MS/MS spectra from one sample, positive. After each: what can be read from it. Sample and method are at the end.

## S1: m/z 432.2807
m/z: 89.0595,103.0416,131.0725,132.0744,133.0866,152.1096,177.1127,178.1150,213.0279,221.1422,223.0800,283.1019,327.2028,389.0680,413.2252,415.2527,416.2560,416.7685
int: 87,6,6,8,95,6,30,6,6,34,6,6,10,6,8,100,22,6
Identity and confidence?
Assigned ions: 415.2527 C18H39O10+, 133.0866 C6H13O3+. Ion formula C18H42NO10+; adduct and structure open. Class: Organooxygen compounds. Estimated probability 1.00. RT 0.6 min.

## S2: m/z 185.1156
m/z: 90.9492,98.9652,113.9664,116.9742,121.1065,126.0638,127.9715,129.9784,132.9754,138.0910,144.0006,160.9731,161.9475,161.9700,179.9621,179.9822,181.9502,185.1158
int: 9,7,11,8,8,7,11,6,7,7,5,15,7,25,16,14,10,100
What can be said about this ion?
Unknown. RT 1.0 min.

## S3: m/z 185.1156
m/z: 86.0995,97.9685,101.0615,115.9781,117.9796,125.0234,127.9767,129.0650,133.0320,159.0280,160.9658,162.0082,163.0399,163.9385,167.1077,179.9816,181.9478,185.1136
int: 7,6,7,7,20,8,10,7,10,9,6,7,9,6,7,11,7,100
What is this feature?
Unassigned. RT 1.0 min.

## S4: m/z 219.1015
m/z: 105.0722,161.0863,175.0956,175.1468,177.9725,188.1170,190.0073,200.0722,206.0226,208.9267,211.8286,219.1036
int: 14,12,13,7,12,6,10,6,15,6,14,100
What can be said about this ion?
Unknown. RT 1.5 min.

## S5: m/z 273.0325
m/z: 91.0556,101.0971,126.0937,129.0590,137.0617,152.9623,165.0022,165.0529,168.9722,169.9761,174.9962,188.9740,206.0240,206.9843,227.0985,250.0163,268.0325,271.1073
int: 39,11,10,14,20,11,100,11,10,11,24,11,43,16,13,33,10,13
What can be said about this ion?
No confident match or formula. RT 1.7 min.

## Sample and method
Organism: Homo sapiens
Acquired on: maXis
Extract: 90% ethanol
Material: feces (swab extract)
Method: RP C18 LC-MS/MS positive, maXis qTOF
Study: AMG 500 antibiotics 09222016
